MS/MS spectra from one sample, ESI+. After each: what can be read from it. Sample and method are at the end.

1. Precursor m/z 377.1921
strong (>30%): 116.0708 [C5H10NO2+] 216.1232 [C10H18NO4+] 293.1497 [C15H21N2O4+] 341.1709 [C16H25N2O6+]
medium (5-30%): 70.0655 [C4H8N+] 72.0811 [C4H10N+] 84.0809 [C5H10N+] 86.0965 [C5H12N+] 137.0601 [C8H9O2+] 148.0606 [C5H10NO4+] 150.0916 [C9H12NO+] 180.1021 [C10H14NO2+] 198.1129 [C10H16NO3+] 201.1239 [C9H17N2O3+] 215.1392 [C10H19N2O3+] 217.1267 294.1529 295.1665 [C15H23N2O4+] 323.1606 [C16H23N2O5+] 342.1743 359.1814 [C16H27N2O7+] 377.1927 [C16H29N2O8+ precursor]
Likely formula C16H28N2O8 ([M+H]+, ion C16H29N2O8+). Class: Carboxylic acids and derivatives. Confidence 0.88. RT 35 s.
Ranked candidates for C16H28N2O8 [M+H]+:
  CC(C)C(NCC(=O)C(O)C(O)C(O)CO)C(=O)N1CCCC1C(=O)O (in silico), p=0.09
  CC(C)C(NCC1(O)OC(CO)C(O)C1O)C(=O)N1CCCC1C(=O)O (in silico), p=0.05
  other, p=0.86

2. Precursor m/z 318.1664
strong (>30%): 86.0965 [C5H12N+] 201.1239 [C9H17N2O3+]
medium (5-30%): 84.0809 [C5H10N+] 88.0393 [C3H6NO2+] 141.1026 [C7H13N2O+] 143.1182 [C7H15N2O+] 148.0608 [C5H10NO4+] 156.1020 [C8H14NO2+] 183.1132 [C9H15N2O2+] 202.1274 229.1184 [C10H17N2O4+]
weak (<5%): 70.0654 [C4H8N+] 84.0444 87.0998 116.0707 126.0916 [C7H12NO+] 130.0502 130.0867 173.1288 [C8H17N2O2+] 197.1289 200.1402 [C9H18N3O2+] 301.1178
Likely formula C13H23N3O6 ([M+H]+, ion C13H24N3O6+). Class: Polypeptides. Confidence 0.94. RT 35 s.
Ranked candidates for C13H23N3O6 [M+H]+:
  Asp-Leu-Ala, CC(C)CC(NC(=O)C(N)CC(=O)O)C(=O)NC(C)C(=O)O, p=0.12
  Asp-Ile-Ala, CCC(C)C(NC(=O)C(N)CC(=O)O)C(=O)NC(C)C(=O)O, p=0.07
  other, p=0.81

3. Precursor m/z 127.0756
strong (>30%): 81.0700 [C6H9+] 85.0285 [C4H5O2+] 127.0756 [C7H11O2+ precursor]
medium (5-30%): 55.0184 [C3H3O+] 55.0547 [C4H7+] 57.0340 [C3H5O+] 67.0546 [C5H7+] 71.0494 [C4H7O+] 79.0544 [C6H7+] 81.0337 [C5H5O+] 82.0653 83.0493 [C5H7O+] 84.0445 85.0649 [C5H9O+] 96.0444 100.0244 108.0445 109.0286 109.0649 [C7H9O+] 110.0238 110.0602 111.0442 [C6H7O2+]
Composition C7H11O2+; not identified further. Confidence 1.00. RT 36 s.

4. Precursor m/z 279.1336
strong (>30%): 116.0708 [C5H10NO2+ (*N1CCCC1C(=O)O)] 136.0761 [C8H10NO+ tyrosine immonium]
medium (5-30%): 70.0654 [C4H8N+ pyrrolinium (proline/pyrrolidine immonium)] 72.0810 [C4H10N+] 117.0741 119.0494 [C8H7O+] 120.0810 [C8H10N+ phenylalanine immonium] 137.0794 234.1125 [C13H16NO3+] 262.1074 [C14H16NO4+] 279.1339 [C14H19N2O4+ precursor]
weak (<5%): 84.0809 [C5H10N+] 85.0285 [C4H5O2+] 91.0542 [C7H7+ benzyl/tropylium] 97.0285 114.0552 [C5H8NO2+ (*N1CCCC1C(=O)O)] 130.0655 [C9H8N+] 131.0580 132.0812 [C9H10N+] 147.0443 [C9H7O2+] 176.0708 [C10H10NO2+] 262.1288
Putatively tyrosyl-proline (C14H18N2O4, [M+H]+): NC(Cc1ccc(O)cc1)C(=O)N1CCCC1C(=O)O. Compound class: Organic acids and derivatives > Carboxylic acids and derivatives. RT 37 s.

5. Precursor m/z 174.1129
strong (>30%): 74.0239 [C2H4NO2+] 87.0441 [C4H7O2+] 159.0653
medium (5-30%): 59.0496 [C3H7O+] 60.0561 70.0654 [C4H8N+] 81.0337 [C5H5O+] 85.0649 [C5H9O+] 97.0285 [C5H5O2+] 97.0649 [C6H9O+] 99.0442 [C5H7O2+] 101.0962 [C6H13O+] 111.0806 [C7H11O+] 113.0598 [C6H9O2+] 113.0711 116.0707 [C5H10NO2+] 128.1073 [C7H14NO+] 139.0759 [C8H11O2+] 141.0551 155.1067 157.0496 159.0761
Likely formula C8H15NO3 ([M+H]+, ion C8H16NO3+). Confidence 0.95. RT 39 s.
Ranked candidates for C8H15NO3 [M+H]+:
  2-amino-4-oxooctanoic acid, CCCCC(=O)CC(N)C(=O)O, p=0.13
  CC(C)CC(=O)CC(N)C(=O)O (in silico), p=0.05
  other, p=0.82

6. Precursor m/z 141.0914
strong (>30%): 97.0648 [C6H9O+] 113.9638
medium (5-30%): 55.0183 [C3H3O+] 56.9427 72.9374 90.9477 98.0682 131.9745
weak (<5%): 81.0700 95.0856 141.0913 [C8H13O2+ precursor]
Composition C8H13O2+; not identified further. Confidence 1.00. RT 39 s.
Ranked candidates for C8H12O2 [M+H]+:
  ethenyl hex-2-enoate, C=COC(=O)C=CCCC, p=0.23
  6-ethenoxyhex-1-en-3-one, C=COCCCC(=O)C=C, p=0.07
  CCCC=CC(=O)CC=O (in silico), p=0.05
  5-oxooct-6-enal, CC=CC(=O)CCCC=O, p=0.04
  ethenyl 4-methylpent-2-enoate, C=COC(=O)C=CC(C)C, p=0.04
  other, p=0.57

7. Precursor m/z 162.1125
strong (>30%): 127.0757 [C7H11O2+]
medium (5-30%): 69.0339 [C4H5O+] 71.0495 [C4H7O+] 80.9452 81.0701 [C6H9+] 85.0285 [C4H5O2+] 97.0285 99.0441 [C5H7O2+] 99.0805 [C6H11O+] 105.0336 116.9664 117.0549 [C5H9O3+] 128.0790 139.9826
weak (<5%): 57.0340 61.0289 72.0811 83.0493 85.0648 109.0650 144.0659 145.0862
Likely formula C7H12O3 ([M+NH4]+, ion C7H16NO3+). Confidence 0.94. RT 40 s.

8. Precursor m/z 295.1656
strong (>30%): 84.0809 [C5H10N+] 130.0866 [C6H12NO2+] 295.1652 [C15H23N2O4+ precursor]
medium (5-30%): 70.0654 [C4H8N+] 85.0284 [C4H5O2+] 86.0966 [C5H12N+] 87.0440 [C4H7O2+] 96.0444 [C5H6NO+] 97.0284 [C5H5O2+] 113.0597 [C6H9O2+] 120.0810 [C8H10N+] 137.0462 143.0705 [C7H11O3+] 156.0269 200.1286 [C10H18NO3+] 205.0498 230.1386 [C11H20NO4+] 251.1143 276.1438
weak (<5%): 71.0495 [C4H7O+] 81.0336 [C5H5O+] 225.1232 [C11H17N2O3+]
Composition C15H23N2O4+; not identified further. Class: Carboxylic acids and derivatives. Confidence 0.96. RT 41 s.
Ranked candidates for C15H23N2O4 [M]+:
  CC(C)C(NC(=O)CCCC[n+]1cccc(O)c1)C(=O)O (in silico), p=0.13
  other, p=0.87

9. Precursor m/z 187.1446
strong (>30%): 86.0965 [C5H12N+] 128.1072 [C7H14NO+ (*CCCCCNC(C)=O)] 145.1338 [C7H17N2O+]
medium (5-30%): 72.0447 [C3H6NO+] 88.0394 129.1105 132.1022 143.1182 146.1370 187.1445 [C9H19N2O2+ precursor]
weak (<5%): 60.0448 [C2H6NO+] 69.0702 [C5H9+] 72.0810 [C4H10N+] 75.0555 81.0700 87.0999 114.0915 [C6H12NO+ (*CCCCNC(C)=O)] 131.1182 [C6H15N2O+] 142.0325 142.1229 169.1337 [C9H17N2O+]
Level 2: N-(5-acetamidopentyl)acetamide | C9H18N2O2 | [M+H]+ | CC(=O)NCCCCCNC(C)=O Isomers are not excluded. Belongs to Organic acids and derivatives / Carboxylic acids and derivatives. RT 42 s.

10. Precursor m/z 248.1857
strong (>30%): 85.0649 [C5H9O+] 86.0965 88.0394 104.0529 109.0650 [C7H9O+] 116.0708 127.0757 [C7H11O2+] 132.1023 141.1028 155.1069 [C9H15O2+] 167.1068 [C10H15O2+] 185.1176 [C10H17O3+] 201.1239
medium (5-30%): 56.0500 70.0655 125.0965 [C8H13O+] 166.0864 184.0972 202.1279 202.1806 [C11H24NO2+] 232.1182 248.1861 [C12H26NO4+ precursor]
Ion formula probably C12H26NO4+. Confidence 0.78. RT 43 s.

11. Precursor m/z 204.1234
strong (>30%): 60.0448 [C2H6NO+] 109.0650 [C7H9O+] 113.0963 [C7H13O+] 127.0757 [C7H11O2+] 155.1068
medium (5-30%): 55.0183 [C3H3O+] 84.0809 [C5H10N+] 86.0965 [C5H12N+] 95.0856 [C7H11+] 97.0285 [C5H5O2+] 97.0649 [C6H9O+] 100.0394 [C4H6NO2+] 100.0758 [C5H10NO+] 110.0683 123.0805 [C8H11O+] 125.0964 [C8H13O+] 126.0553 [C6H8NO2+] 151.0756 [C9H11O2+] 158.1176 [C8H16NO2+] 167.1068 169.0861 [C9H13O3+] 186.1129 [C9H16NO3+]
Composition C9H18NO4+; not identified further. Confidence 0.96. RT 43 s.

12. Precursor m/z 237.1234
strong (>30%): 148.1124 [C10H14N+] 175.1233 [C11H15N2+] 192.0659 [C10H10NO3+] 192.1023 [C11H14NO2+]
medium (5-30%): 72.0811 [C4H10N+] 84.0809 [C5H10N+] 87.0442 [C4H7O2+] 89.0598 94.0652 [C6H8N+] 105.0336 [C7H5O+] 120.0811 [C8H10N+] 132.0482 146.0968 [C10H12N+] 149.1154 155.1070 [C9H15O2+] 158.0965 [C11H12N+] 163.0755 [C10H11O2+] 176.1074 [C11H14NO+] 176.1265 220.0971 [C12H14NO3+] 220.1337 237.1230 [C12H17N2O3+ precursor]
Composition C12H17N2O3+; not identified further. Confidence 0.98. RT 44 s.
Ranked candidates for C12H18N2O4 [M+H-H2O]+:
  pyrraline, NC(CCCCn1c(C=O)ccc1CO)C(=O)O, p=0.15
  other, p=0.85

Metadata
Sample origin: Homo sapiens
MS platform: Q Exactive
Study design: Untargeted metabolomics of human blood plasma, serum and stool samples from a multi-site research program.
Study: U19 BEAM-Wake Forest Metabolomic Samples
Keywords: Serum, Plasma, Fecal
Repository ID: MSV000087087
